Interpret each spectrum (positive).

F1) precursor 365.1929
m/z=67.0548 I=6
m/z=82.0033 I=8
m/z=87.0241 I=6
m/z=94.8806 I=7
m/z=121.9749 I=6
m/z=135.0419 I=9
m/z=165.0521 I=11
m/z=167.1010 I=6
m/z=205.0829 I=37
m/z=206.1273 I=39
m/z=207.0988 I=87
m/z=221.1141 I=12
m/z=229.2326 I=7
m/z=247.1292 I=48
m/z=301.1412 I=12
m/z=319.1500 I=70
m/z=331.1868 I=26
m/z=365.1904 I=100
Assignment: Likely formula C18H30O6 ([M+Na]+, ion C18H30NaO6+). Estimated probability 0.91. RT 3.4 min.
Peak formulas, by exact mass: 67.0548: C5H7+; 135.0419: C6H8NaO2+; 165.0521: C7H10NaO3+; 205.0829: C10H14NaO3+; 207.0988: C10H16NaO3+; 221.1141: C11H18NaO3+; 247.1292: C13H20NaO3+; 319.1500: C16H24NaO5+ (loss of C2H6O); 365.1904: precursor

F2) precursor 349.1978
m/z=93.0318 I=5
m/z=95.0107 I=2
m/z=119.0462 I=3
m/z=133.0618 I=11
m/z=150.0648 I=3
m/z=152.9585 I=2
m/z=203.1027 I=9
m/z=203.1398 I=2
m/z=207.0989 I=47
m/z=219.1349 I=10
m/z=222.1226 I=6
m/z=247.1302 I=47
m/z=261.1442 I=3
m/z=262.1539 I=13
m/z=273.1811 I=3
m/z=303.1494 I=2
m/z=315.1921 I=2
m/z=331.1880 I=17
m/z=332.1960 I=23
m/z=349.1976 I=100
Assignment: Likely formula C18H30O5 ([M+Na]+, ion C18H30NaO5+). Estimated probability 0.94. RT 3.4 min.
Peak formulas, by exact mass: 93.0318: C4H6NaO+; 95.0107: C3H4NaO2+; 119.0462: C6H8NaO+; 133.0618: C7H10NaO+; 203.1027: C11H16NaO2+; 203.1398: C12H20NaO+; 207.0989: C10H16NaO3+; 219.1349: C12H20NaO2+; 247.1302: C13H20NaO3+; 261.1442: C14H22NaO3+ (loss of C4H8O2); 273.1811: C16H26NaO2+ (loss of C2H4O3); 331.1880: C18H28NaO4+ (loss of H2O); 349.1976: precursor

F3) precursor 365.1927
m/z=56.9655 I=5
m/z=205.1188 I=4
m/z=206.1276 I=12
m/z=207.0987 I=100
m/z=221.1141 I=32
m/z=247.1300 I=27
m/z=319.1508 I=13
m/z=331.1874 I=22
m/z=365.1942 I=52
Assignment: Likely formula C18H30O6 ([M+Na]+, ion C18H30NaO6+). Estimated probability 0.95. RT 3.4 min.
Peak formulas, by exact mass: 205.1188: C11H18NaO2+; 207.0987: C10H16NaO3+; 221.1141: C11H18NaO3+; 247.1300: C13H20NaO3+; 319.1508: C16H24NaO5+ (loss of C2H6O); 365.1942: precursor

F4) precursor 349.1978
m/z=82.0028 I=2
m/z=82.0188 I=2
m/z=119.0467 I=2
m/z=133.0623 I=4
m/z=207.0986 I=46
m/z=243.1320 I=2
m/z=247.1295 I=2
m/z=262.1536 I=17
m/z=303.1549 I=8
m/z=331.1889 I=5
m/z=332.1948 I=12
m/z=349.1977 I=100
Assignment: Likely formula C18H30O5 ([M+Na]+, ion C18H30NaO5+). Estimated probability 0.91. RT 3.4 min.
Peak formulas, by exact mass: 119.0467: C6H8NaO+; 133.0623: C7H10NaO+; 207.0986: C10H16NaO3+; 247.1295: C13H20NaO3+; 303.1549: C16H24NaO4+ (loss of C2H6O); 331.1889: C18H28NaO4+ (loss of H2O); 349.1977: precursor

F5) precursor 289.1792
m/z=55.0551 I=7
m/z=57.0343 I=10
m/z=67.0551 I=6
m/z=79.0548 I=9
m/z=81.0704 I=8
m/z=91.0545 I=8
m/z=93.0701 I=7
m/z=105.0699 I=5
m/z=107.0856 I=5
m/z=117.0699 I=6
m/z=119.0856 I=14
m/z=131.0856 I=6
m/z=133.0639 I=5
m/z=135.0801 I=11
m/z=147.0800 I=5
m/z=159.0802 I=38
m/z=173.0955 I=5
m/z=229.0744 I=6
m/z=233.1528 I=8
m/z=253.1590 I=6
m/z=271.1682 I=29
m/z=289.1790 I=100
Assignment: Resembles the [M+H-H2O]+ spectrum of FA 18:4;O (m/z 275.2006); the precursor differs by +O -H2. 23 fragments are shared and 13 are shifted. Ion formula C18H25O3+. The formula is firmer than the structure. RT 3.4 min.
Peak formulas, by exact mass: 55.0551: C4H7+; 57.0343: C3H5O+; 67.0551: C5H7+; 79.0548: C6H7+; 81.0704: C6H9+; 91.0545: C7H7+; 93.0701: C7H9+; 105.0699: C8H9+; 107.0856: C8H11+; 117.0699: C9H9+; 119.0856: C9H11+; 131.0856: C10H11+; 133.0639: C9H9O+; 135.0801: C9H11O+; 147.0800: C10H11O+; 159.0802: C11H11O+; 173.0955: C12H13O+; 233.1528: C15H21O2+ (loss of C3H4O); 271.1682: C18H23O2+ (loss of H2O); 289.1790: precursor

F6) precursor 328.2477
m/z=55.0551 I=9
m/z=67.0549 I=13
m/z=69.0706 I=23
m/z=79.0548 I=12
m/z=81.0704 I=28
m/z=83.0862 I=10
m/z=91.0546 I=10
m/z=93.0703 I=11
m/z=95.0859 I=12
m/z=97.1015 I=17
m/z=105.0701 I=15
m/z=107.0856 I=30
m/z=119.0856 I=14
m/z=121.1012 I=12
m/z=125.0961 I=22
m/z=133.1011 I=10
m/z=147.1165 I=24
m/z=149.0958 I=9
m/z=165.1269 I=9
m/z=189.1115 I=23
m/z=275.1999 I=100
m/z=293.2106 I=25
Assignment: Likely formula C18H30O4 ([M+NH4]+, ion C18H34NO4+). Estimated probability 0.96. RT 3.3 min.
Peak formulas, by exact mass: 55.0551: C4H7+; 67.0549: C5H7+; 69.0706: C5H9+; 79.0548: C6H7+; 81.0704: C6H9+; 83.0862: C6H11+; 91.0546: C7H7+; 93.0703: C7H9+; 95.0859: C7H11+; 97.1015: C7H13+; 105.0701: C8H9+; 107.0856: C8H11+; 119.0856: C9H11+; 121.1012: C9H13+; 125.0961: C8H13O+; 133.1011: C10H13+; 147.1165: C11H15+; 149.0958: C10H13O+; 165.1269: C11H17O+; 189.1115: C9H17O4+; 275.1999: C18H27O2+ (loss of 2 H2O + NH3); 293.2106: C18H29O3+ (loss of H2O + NH3)

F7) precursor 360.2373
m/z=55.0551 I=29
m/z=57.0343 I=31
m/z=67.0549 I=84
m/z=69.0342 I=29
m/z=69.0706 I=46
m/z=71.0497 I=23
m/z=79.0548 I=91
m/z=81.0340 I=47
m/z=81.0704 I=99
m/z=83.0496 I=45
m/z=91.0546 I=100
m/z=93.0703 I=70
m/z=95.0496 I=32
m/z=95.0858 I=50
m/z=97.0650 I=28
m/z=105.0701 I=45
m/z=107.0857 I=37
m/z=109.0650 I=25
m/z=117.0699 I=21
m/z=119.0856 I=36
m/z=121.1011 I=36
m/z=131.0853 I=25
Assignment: Likely formula C18H30O6 ([M+NH4]+, ion C18H34NO6+). Estimated probability 0.98. RT 3.5 min.
Peak formulas, by exact mass: 55.0551: C4H7+; 57.0343: C3H5O+; 67.0549: C5H7+; 69.0342: C4H5O+; 69.0706: C5H9+; 71.0497: C4H7O+; 79.0548: C6H7+; 81.0340: C5H5O+; 81.0704: C6H9+; 83.0496: C5H7O+; 91.0546: C7H7+; 93.0703: C7H9+; 95.0496: C6H7O+; 95.0858: C7H11+; 97.0650: C6H9O+; 105.0701: C8H9+; 107.0857: C8H11+; 109.0650: C7H9O+; 117.0699: C9H9+; 119.0856: C9H11+; 121.1011: C9H13+; 131.0853: C10H11+

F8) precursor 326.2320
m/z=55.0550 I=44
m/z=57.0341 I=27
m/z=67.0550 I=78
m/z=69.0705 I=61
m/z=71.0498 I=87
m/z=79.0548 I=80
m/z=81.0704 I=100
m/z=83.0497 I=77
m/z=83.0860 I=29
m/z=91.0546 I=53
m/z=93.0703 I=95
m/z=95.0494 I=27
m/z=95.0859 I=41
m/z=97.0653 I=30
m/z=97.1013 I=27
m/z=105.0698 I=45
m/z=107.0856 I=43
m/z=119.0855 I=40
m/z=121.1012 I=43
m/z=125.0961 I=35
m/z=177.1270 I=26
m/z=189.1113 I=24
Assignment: Likely formula C18H28O4 ([M+NH4]+, ion C18H32NO4+). Estimated probability 0.81. RT 3.4 min.
Peak formulas, by exact mass: 55.0550: C4H7+; 57.0341: C3H5O+; 67.0550: C5H7+; 69.0705: C5H9+; 71.0498: C4H7O+; 79.0548: C6H7+; 81.0704: C6H9+; 83.0497: C5H7O+; 83.0860: C6H11+; 91.0546: C7H7+; 93.0703: C7H9+; 95.0494: C6H7O+; 95.0859: C7H11+; 97.0653: C6H9O+; 97.1013: C7H13+; 105.0698: C8H9+; 107.0856: C8H11+; 119.0855: C9H11+; 121.1012: C9H13+; 125.0961: C8H13O+; 177.1270: C12H17O+; 189.1113: C9H17O4+

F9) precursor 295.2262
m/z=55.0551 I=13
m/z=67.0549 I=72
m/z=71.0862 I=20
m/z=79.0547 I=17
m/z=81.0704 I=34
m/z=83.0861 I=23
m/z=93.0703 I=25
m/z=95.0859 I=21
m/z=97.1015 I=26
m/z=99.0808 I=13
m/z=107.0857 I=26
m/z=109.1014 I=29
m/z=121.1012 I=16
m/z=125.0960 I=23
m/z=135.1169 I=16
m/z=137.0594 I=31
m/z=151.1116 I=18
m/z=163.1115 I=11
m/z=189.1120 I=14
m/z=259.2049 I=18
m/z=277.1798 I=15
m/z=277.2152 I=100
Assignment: Composition C18H31O3+; not identified further. Estimated probability 1.00. RT 3.3 min.
Peak formulas, by exact mass: 55.0551: C4H7+; 67.0549: C5H7+; 71.0862: C5H11+; 79.0547: C6H7+; 81.0704: C6H9+; 83.0861: C6H11+; 93.0703: C7H9+; 95.0859: C7H11+; 97.1015: C7H13+; 99.0808: C6H11O+; 107.0857: C8H11+; 109.1014: C8H13+; 121.1012: C9H13+; 125.0960: C8H13O+; 135.1169: C10H15+; 137.0594: C8H9O2+; 151.1116: C10H15O+; 163.1115: C11H15O+; 259.2049: C18H27O+ (loss of 2 H2O); 277.2152: C18H29O2+ (loss of H2O)

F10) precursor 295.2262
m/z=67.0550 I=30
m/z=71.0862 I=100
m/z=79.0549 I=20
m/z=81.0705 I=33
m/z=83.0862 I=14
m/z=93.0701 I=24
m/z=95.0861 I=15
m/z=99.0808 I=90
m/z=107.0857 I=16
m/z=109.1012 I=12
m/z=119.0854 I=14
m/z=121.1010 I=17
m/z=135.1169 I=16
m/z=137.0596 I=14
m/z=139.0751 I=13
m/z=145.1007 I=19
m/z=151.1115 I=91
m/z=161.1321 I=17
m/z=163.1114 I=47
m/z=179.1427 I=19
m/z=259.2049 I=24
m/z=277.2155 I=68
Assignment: Best ion formula, uncertain: C18H31O3+. Estimated probability 0.80. RT 3.4 min.
Peak formulas, by exact mass: 67.0550: C5H7+; 71.0862: C5H11+; 79.0549: C6H7+; 81.0705: C6H9+; 83.0862: C6H11+; 93.0701: C7H9+; 95.0861: C7H11+; 99.0808: C6H11O+; 107.0857: C8H11+; 109.1012: C8H13+; 119.0854: C9H11+; 121.1010: C9H13+; 135.1169: C10H15+; 137.0596: C8H9O2+; 139.0751: C8H11O2+; 145.1007: C11H13+; 151.1115: C10H15O+; 161.1321: C12H17+; 163.1114: C11H15O+; 179.1427: C12H19O+; 259.2049: C18H27O+ (loss of 2 H2O); 277.2155: C18H29O2+ (loss of H2O)

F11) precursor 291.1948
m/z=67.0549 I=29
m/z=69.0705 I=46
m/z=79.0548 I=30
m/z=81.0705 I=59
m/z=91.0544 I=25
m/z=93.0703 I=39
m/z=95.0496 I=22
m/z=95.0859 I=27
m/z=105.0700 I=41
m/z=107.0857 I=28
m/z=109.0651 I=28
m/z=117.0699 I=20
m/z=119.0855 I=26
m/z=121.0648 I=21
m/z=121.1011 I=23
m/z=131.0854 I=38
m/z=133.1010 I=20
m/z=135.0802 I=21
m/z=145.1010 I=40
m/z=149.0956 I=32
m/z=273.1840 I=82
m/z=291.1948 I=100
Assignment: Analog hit: FA 18:3;O2 | [M+H-H2O]+ | delta -2.0157 | -H2. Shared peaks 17, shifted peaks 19. Ion formula C18H27O3+. The link is tentative. RT 3.4 min.
Peak formulas, by exact mass: 67.0549: C5H7+; 69.0705: C5H9+; 79.0548: C6H7+; 81.0705: C6H9+; 91.0544: C7H7+; 93.0703: C7H9+; 95.0496: C6H7O+; 95.0859: C7H11+; 105.0700: C8H9+; 107.0857: C8H11+; 109.0651: C7H9O+; 117.0699: C9H9+; 119.0855: C9H11+; 121.0648: C8H9O+; 121.1011: C9H13+; 131.0854: C10H11+; 133.1010: C10H13+; 135.0802: C9H11O+; 145.1010: C11H13+; 149.0956: C10H13O+; 273.1840: C18H25O2+ (loss of H2O); 291.1948: precursor

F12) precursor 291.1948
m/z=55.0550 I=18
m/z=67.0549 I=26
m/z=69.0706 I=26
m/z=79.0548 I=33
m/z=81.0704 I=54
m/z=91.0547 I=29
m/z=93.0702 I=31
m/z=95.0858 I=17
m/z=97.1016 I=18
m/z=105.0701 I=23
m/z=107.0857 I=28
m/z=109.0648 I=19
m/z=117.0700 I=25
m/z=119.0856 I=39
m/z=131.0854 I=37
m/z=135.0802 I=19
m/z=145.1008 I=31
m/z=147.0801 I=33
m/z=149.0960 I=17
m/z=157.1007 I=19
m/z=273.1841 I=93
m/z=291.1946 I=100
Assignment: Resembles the [M+H-2H2O]+ spectrum of FA 18:2;O3 (m/z 293.2111); the precursor differs by -H2. (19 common, 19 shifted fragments) Ion formula C18H27O3+. The link is tentative. RT 3.4 min.
Peak formulas, by exact mass: 55.0550: C4H7+; 67.0549: C5H7+; 69.0706: C5H9+; 79.0548: C6H7+; 81.0704: C6H9+; 91.0547: C7H7+; 93.0702: C7H9+; 95.0858: C7H11+; 97.1016: C7H13+; 105.0701: C8H9+; 107.0857: C8H11+; 109.0648: C7H9O+; 117.0700: C9H9+; 119.0856: C9H11+; 131.0854: C10H11+; 135.0802: C9H11O+; 145.1008: C11H13+; 147.0801: C10H11O+; 149.0960: C10H13O+; 157.1007: C12H13+; 273.1841: C18H25O2+ (loss of H2O); 291.1946: precursor

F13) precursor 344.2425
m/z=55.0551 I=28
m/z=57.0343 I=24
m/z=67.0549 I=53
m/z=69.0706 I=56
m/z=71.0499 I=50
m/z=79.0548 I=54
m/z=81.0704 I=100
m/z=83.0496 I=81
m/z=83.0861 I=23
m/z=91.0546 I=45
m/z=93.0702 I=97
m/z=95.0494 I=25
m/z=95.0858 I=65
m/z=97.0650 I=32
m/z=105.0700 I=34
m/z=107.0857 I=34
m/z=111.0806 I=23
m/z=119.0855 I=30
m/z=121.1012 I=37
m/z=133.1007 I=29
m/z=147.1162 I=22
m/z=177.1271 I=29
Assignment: Likely formula C18H30O5 ([M+NH4]+, ion C18H34NO5+). Estimated probability 0.96. RT 3.4 min.
Peak formulas, by exact mass: 55.0551: C4H7+; 57.0343: C3H5O+; 67.0549: C5H7+; 69.0706: C5H9+; 71.0499: C4H7O+; 79.0548: C6H7+; 81.0704: C6H9+; 83.0496: C5H7O+; 83.0861: C6H11+; 91.0546: C7H7+; 93.0702: C7H9+; 95.0494: C6H7O+; 95.0858: C7H11+; 97.0650: C6H9O+; 105.0700: C8H9+; 107.0857: C8H11+; 111.0806: C7H11O+; 119.0855: C9H11+; 121.1012: C9H13+; 133.1007: C10H13+; 147.1162: C11H15+; 177.1271: C12H17O+

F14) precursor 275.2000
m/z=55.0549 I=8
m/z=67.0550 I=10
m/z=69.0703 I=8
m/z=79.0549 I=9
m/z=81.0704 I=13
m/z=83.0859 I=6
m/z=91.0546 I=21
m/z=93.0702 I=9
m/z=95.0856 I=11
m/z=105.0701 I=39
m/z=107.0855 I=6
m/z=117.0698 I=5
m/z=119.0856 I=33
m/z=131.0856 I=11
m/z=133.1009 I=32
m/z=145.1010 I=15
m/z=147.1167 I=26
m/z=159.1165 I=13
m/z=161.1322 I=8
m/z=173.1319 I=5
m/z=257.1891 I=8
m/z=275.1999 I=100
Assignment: Composition C18H27O2+; not identified further. Class: Fatty Acyls. Estimated probability 1.00. RT 3.4 min.
Peak formulas, by exact mass: 55.0549: C4H7+; 67.0550: C5H7+; 69.0703: C5H9+; 79.0549: C6H7+; 81.0704: C6H9+; 83.0859: C6H11+; 91.0546: C7H7+; 93.0702: C7H9+; 95.0856: C7H11+; 105.0701: C8H9+; 107.0855: C8H11+; 117.0698: C9H9+; 119.0856: C9H11+; 131.0856: C10H11+; 133.1009: C10H13+; 145.1010: C11H13+; 147.1167: C11H15+; 159.1165: C12H15+; 161.1322: C12H17+; 173.1319: C13H17+; 257.1891: C18H25O+ (loss of H2O); 275.1999: precursor

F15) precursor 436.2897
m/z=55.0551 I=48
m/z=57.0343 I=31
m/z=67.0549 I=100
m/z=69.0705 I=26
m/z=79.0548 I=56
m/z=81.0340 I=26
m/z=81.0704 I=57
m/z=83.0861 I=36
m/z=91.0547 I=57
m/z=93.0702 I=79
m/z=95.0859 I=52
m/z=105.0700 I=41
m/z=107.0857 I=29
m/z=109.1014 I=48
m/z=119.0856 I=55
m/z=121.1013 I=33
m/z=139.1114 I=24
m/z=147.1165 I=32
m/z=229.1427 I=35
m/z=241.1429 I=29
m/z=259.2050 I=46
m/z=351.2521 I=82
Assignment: Best formula C21H38O8 as [M+NH4]+; not identified further. RT 3.4 min.
Peak formulas, by exact mass: 55.0551: C4H7+; 57.0343: C3H5O+; 67.0549: C5H7+; 69.0705: C5H9+; 79.0548: C6H7+; 81.0340: C5H5O+; 81.0704: C6H9+; 83.0861: C6H11+; 91.0547: C7H7+; 93.0702: C7H9+; 95.0859: C7H11+; 105.0700: C8H9+; 107.0857: C8H11+; 109.1014: C8H13+; 119.0856: C9H11+; 121.1013: C9H13+; 139.1114: C9H15O+; 147.1165: C11H15+; 229.1427: C12H21O4+; 259.2050: C18H27O+

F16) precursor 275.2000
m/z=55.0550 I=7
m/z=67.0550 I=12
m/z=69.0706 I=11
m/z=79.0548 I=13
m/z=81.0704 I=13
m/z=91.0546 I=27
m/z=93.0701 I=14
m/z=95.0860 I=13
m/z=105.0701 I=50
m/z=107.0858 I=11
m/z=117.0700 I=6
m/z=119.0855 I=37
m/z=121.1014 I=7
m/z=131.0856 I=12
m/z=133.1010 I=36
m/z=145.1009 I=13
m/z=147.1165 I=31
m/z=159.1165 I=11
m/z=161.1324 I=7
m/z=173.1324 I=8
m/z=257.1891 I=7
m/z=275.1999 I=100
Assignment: Composition C18H27O2+; not identified further. Class: Fatty Acyls. Estimated probability 1.00. RT 3.4 min.
Peak formulas, by exact mass: 55.0550: C4H7+; 67.0550: C5H7+; 69.0706: C5H9+; 79.0548: C6H7+; 81.0704: C6H9+; 91.0546: C7H7+; 93.0701: C7H9+; 95.0860: C7H11+; 105.0701: C8H9+; 107.0858: C8H11+; 117.0700: C9H9+; 119.0855: C9H11+; 121.1014: C9H13+; 131.0856: C10H11+; 133.1010: C10H13+; 145.1009: C11H13+; 147.1165: C11H15+; 159.1165: C12H15+; 161.1324: C12H17+; 173.1324: C13H17+; 257.1891: C18H25O+ (loss of H2O); 275.1999: precursor

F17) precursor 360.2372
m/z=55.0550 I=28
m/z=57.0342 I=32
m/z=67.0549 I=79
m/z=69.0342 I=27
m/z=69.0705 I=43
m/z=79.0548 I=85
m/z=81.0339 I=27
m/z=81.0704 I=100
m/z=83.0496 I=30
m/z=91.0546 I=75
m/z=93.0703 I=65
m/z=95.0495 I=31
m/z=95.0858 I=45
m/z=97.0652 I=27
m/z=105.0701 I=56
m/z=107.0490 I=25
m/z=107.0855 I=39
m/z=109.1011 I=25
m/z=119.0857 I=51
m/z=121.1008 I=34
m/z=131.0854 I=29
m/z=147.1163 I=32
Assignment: Likely formula C18H30O6 ([M+NH4]+, ion C18H34NO6+). Estimated probability 0.98. RT 3.4 min.
Peak formulas, by exact mass: 55.0550: C4H7+; 57.0342: C3H5O+; 67.0549: C5H7+; 69.0342: C4H5O+; 69.0705: C5H9+; 79.0548: C6H7+; 81.0339: C5H5O+; 81.0704: C6H9+; 83.0496: C5H7O+; 91.0546: C7H7+; 93.0703: C7H9+; 95.0495: C6H7O+; 95.0858: C7H11+; 97.0652: C6H9O+; 105.0701: C8H9+; 107.0490: C7H7O+; 107.0855: C8H11+; 109.1011: C8H13+; 119.0857: C9H11+; 121.1008: C9H13+; 131.0854: C10H11+; 147.1163: C11H15+

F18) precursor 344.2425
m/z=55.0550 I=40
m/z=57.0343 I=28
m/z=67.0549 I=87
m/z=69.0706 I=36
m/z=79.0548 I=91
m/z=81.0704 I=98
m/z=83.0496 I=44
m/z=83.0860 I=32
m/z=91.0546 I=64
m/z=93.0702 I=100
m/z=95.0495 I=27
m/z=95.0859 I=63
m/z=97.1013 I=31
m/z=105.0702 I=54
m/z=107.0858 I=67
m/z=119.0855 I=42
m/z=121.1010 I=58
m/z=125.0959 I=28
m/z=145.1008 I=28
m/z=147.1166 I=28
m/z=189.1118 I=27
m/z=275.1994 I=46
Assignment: Likely formula C18H30O5 ([M+NH4]+, ion C18H34NO5+). Estimated probability 0.97. RT 3.4 min.
Peak formulas, by exact mass: 55.0550: C4H7+; 57.0343: C3H5O+; 67.0549: C5H7+; 69.0706: C5H9+; 79.0548: C6H7+; 81.0704: C6H9+; 83.0496: C5H7O+; 83.0860: C6H11+; 91.0546: C7H7+; 93.0702: C7H9+; 95.0495: C6H7O+; 95.0859: C7H11+; 97.1013: C7H13+; 105.0702: C8H9+; 107.0858: C8H11+; 119.0855: C9H11+; 121.1010: C9H13+; 125.0959: C8H13O+; 145.1008: C11H13+; 147.1166: C11H15+; 189.1118: C9H17O4+

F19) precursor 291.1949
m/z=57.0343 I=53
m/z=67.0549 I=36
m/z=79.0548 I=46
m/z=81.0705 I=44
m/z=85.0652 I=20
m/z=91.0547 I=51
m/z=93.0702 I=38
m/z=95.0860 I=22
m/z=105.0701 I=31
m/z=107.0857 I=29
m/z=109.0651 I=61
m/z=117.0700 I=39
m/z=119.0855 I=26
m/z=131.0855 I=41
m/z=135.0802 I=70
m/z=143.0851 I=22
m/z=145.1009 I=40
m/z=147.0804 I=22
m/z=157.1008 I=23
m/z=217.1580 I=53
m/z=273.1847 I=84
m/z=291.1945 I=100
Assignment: Composition C18H27O3+; not identified further. Estimated probability 1.00. RT 3.3 min.
Peak formulas, by exact mass: 57.0343: C3H5O+; 67.0549: C5H7+; 79.0548: C6H7+; 81.0705: C6H9+; 85.0652: C5H9O+; 91.0547: C7H7+; 93.0702: C7H9+; 95.0860: C7H11+; 105.0701: C8H9+; 107.0857: C8H11+; 109.0651: C7H9O+; 117.0700: C9H9+; 119.0855: C9H11+; 131.0855: C10H11+; 135.0802: C9H11O+; 143.0851: C11H11+; 145.1009: C11H13+; 147.0804: C10H11O+; 157.1008: C12H13+; 217.1580: C15H21O+ (loss of C3H6O2); 273.1847: C18H25O2+ (loss of H2O); 291.1945: precursor

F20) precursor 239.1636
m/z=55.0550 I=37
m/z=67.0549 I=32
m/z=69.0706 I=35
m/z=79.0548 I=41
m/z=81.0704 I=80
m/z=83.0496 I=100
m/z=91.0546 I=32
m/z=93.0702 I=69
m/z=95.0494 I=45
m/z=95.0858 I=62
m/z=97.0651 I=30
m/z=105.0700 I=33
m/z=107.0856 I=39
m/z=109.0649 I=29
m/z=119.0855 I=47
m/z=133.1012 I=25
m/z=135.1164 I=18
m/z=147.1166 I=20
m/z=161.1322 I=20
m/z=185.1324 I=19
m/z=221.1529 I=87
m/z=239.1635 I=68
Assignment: Composition C14H23O3+; not identified further. Estimated probability 0.99. RT 3.4 min.
Peak formulas, by exact mass: 55.0550: C4H7+; 67.0549: C5H7+; 69.0706: C5H9+; 79.0548: C6H7+; 81.0704: C6H9+; 83.0496: C5H7O+; 91.0546: C7H7+; 93.0702: C7H9+; 95.0494: C6H7O+; 95.0858: C7H11+; 97.0651: C6H9O+; 105.0700: C8H9+; 107.0856: C8H11+; 109.0649: C7H9O+; 119.0855: C9H11+; 133.1012: C10H13+; 135.1164: C10H15+; 147.1166: C11H15+ (loss of C3H8O3); 161.1322: C12H17+ (loss of C2H6O3); 185.1324: C14H17+ (loss of 3 H2O); 221.1529: C14H21O2+ (loss of H2O); 239.1635: precursor

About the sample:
Species: Ficus exasperata
MS platform: Q Exactive
Sample metadata: method: Q Exactive, reverse phase C18, ESI positive; extract: ethyl acetate (100%); material: leaves
Study: sdiv ecometabolomics toydataset
Accession: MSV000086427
